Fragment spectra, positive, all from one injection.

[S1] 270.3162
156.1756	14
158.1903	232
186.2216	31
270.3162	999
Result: Composition C18H40N+; not identified further. Likely class: Organonitrogen compounds. (p = 1.00). RT = 6.7 min

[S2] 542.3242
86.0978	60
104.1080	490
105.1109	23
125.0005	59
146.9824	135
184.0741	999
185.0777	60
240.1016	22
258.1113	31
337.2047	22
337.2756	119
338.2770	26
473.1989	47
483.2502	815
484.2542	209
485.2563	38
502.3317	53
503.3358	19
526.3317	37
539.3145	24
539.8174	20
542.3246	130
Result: Composition C26H50NNaO7P+; not identified further. Likely class: Glycerophospholipids. (p = 0.99). RT = 6.9 min

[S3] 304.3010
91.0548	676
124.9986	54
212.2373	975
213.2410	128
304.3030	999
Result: [M]+ of C21H38N: Benzododecinium, CCCCCCCCCCCC[N+](C)(C)Cc1ccccc1, or an isomer much like it. Likely class: Benzene and substituted derivatives. (p = 0.96). RT = 6.9 min.
Structure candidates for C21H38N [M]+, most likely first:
  Benzododecinium, CCCCCCCCCCCC[N+](C)(C)Cc1ccccc1 (0.96)
  not listed (0.04)

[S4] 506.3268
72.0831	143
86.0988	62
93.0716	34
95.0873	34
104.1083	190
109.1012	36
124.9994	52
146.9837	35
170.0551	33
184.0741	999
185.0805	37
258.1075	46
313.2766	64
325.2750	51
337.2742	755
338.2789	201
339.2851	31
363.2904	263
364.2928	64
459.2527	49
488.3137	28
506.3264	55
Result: Ion C25H49NO7P+, likely [M+H]+ of C25H48NO7P; structure open. Likely class: Glycerophospholipids. (p = 0.96). RT = 6.9 min.
Structure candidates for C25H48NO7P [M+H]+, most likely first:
  CCCCCC=CCC=CCCCCCCCC(=O)OCC(O)COP(=O)(O)OCCN(C)C (in silico) (0.19)
  CCCCCC=CCC=CCCCCCCCC(=O)OC(CO)COP(=O)(O)OCCN(C)C (0.07)
  not listed (0.74)

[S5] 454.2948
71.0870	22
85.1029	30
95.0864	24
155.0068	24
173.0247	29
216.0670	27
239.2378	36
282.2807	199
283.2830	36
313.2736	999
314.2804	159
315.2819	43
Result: LPE 16:0, C21H44NO7P, [M+H]+; lysophosphatidylethanolamine by its class-specific fragments. RT = 7.0 min

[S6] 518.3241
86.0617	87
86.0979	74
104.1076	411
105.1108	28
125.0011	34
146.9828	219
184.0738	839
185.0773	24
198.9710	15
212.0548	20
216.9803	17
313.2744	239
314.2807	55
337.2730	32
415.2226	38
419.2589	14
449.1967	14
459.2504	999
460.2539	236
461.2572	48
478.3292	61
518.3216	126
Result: C24H50NO7P, [M+Na]+: LPC 16:0 or an isomer (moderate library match). Compound class: lysophosphatidylcholine. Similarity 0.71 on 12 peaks. RT = 7.1 min

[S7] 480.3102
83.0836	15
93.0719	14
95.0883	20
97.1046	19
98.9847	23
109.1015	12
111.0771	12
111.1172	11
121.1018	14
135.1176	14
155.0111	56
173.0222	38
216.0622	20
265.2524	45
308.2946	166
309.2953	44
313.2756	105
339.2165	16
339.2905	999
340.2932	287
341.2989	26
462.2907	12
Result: Fragments are those of a lysophosphatidylethanolamine. Mass fits LPE 18:1, C23H46NO7P, as [M+H]+. RT = 7.2 min

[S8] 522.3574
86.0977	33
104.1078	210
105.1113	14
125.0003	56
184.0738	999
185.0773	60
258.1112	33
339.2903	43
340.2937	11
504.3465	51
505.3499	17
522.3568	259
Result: Level 3: LPC 18:1 | C26H52NO7P | [M+H]+. Double-bond position and branching are not determined. RT = 7.2 min

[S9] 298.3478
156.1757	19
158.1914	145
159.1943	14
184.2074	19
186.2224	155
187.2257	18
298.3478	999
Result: Composition C20H44N+; not identified further. Likely class: Organonitrogen compounds. (p = 1.00). RT = 7.3 min

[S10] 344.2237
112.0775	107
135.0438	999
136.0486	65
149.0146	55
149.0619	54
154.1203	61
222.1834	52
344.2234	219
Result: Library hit: Piperolein B; C21H29NO3; [M+H]+; O=C(CCCCCCC=Cc1ccc2c(c1)OCO2)N1CCCCC1. Compound class: Benzodioxoles. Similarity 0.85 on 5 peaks. RT = 7.4 min

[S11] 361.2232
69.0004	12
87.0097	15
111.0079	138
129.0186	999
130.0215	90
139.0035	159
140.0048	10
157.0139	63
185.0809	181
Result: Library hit: Tributyl citrate; C18H32O7; [M+H]+; CCCCOC(=O)CC(O)(CC(=O)OCCCC)C(=O)OCCCC. Compound class: Organic acids and derivatives / Carboxylic acids and derivatives. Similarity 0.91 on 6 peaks. RT = 7.5 min

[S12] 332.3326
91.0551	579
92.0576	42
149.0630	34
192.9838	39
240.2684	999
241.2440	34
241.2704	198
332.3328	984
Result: [M]+ of C23H42N: Benzyl-dimethyl-tetradecylammonium, CCCCCCCCCCCCCC[N+](C)(C)Cc1ccccc1, or an isomer much like it. Likely class: Benzene and substituted derivatives. (p = 0.97). RT = 7.6 min.
Structure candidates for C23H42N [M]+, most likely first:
  Benzyl-dimethyl-tetradecylammonium, CCCCCCCCCCCCCC[N+](C)(C)Cc1ccccc1 (0.97)
  not listed (0.03)

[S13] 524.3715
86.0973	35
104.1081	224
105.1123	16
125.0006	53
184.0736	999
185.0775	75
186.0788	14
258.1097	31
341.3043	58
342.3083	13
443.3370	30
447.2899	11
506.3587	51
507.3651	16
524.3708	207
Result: LPC 18:0, C26H54NO7P, [M+H]+; lysophosphatidylcholine by its class-specific fragments. RT = 7.7 min

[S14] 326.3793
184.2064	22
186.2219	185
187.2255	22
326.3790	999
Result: [M]+ of C22H48N: Didecyl-dimethylammonium, CCCCCCCCCC[N+](C)(C)CCCCCCCCCC, or an isomer much like it. Likely class: Organonitrogen compounds. (p = 0.96). RT = 7.9 min.
Structure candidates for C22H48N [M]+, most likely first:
  Didecyl-dimethylammonium, CCCCCCCCCC[N+](C)(C)CCCCCCCCCC (0.96)
  not listed (0.04)

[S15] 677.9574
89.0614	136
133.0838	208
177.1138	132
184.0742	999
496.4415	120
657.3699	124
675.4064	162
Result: No confident match or formula. RT = 8.1 min

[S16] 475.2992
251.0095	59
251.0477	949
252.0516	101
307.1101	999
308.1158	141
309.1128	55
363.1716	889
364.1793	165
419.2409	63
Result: Ion C28H44O4P+, likely [M+H]+ of C28H43O4P; structure open. Likely class: Organic phosphoric acids and derivatives. (p = 0.90). RT = 8.4 min.
Structure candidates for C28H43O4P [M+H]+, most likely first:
  bis(2,4-ditert-butylphenyl) hydrogen phosphate, CC(C)(C)c1ccc(OP(=O)(O)Oc2ccc(C(C)(C)C)cc2C(C)(C)C)c(C(C)(C)C)c1 (0.30)
  bis(2,6-ditert-butylphenyl) hydrogen phosphate, CC(C)(C)c1cccc(C(C)(C)C)c1OP(=O)(O)Oc1c(C(C)(C)C)cccc1C(C)(C)C (0.07)
  CC(C)(C)CC(C)(C)c1ccc(OP(=O)(O)Oc2ccc(C(C)(C)CC(C)(C)C)cc2)cc1 (0.04)
  bis(3,5-ditert-butylphenyl) hydrogen phosphate, CC(C)(C)c1cc(OP(=O)(O)Oc2cc(C(C)(C)C)cc(C(C)(C)C)c2)cc(C(C)(C)C)c1 (0.03)
  not listed (0.56)

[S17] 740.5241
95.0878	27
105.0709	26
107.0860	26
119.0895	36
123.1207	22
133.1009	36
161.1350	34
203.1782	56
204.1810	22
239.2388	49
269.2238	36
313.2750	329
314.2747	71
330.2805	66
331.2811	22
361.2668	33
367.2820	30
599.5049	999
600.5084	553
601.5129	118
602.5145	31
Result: Lipid: PE 36:4 (C41H74NO8P, [M+H]+). RT = 8.7 min

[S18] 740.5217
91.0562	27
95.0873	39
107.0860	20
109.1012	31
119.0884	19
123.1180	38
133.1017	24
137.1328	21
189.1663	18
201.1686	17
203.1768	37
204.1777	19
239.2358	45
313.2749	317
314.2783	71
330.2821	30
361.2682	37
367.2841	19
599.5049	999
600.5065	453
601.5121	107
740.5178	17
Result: phosphatidylethanolamine; PE 36:4; C41H74NO8P; [M+H]+. RT = 8.7 min

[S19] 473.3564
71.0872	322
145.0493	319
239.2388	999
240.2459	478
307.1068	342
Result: No annotation. RT = 9.4 min

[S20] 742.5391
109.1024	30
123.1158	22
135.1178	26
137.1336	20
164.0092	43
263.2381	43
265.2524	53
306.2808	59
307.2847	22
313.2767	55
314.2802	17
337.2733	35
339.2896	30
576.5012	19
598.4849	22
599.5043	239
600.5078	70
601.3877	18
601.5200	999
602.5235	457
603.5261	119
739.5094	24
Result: Lipid: PE 36:3 (C41H76NO8P, [M+H]+). RT = 9.5 min

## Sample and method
Source given for the study: food metagenome
Instrument: maXis
Study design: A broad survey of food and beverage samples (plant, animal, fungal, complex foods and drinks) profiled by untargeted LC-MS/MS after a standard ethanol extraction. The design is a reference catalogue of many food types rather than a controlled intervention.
Method: C18 reverse phase UHPLC, ESI positive, Bruker maXis impact HD
Food category: food_source_complex
Setting: solid material, frozen
Material: Pizza_with_pepperoni_from_restaurant_or_fast_food_regular_crust
Extract: ethanol-water (19:1)
Title: GFOP - Food - Beverage - Data set 1
Tags: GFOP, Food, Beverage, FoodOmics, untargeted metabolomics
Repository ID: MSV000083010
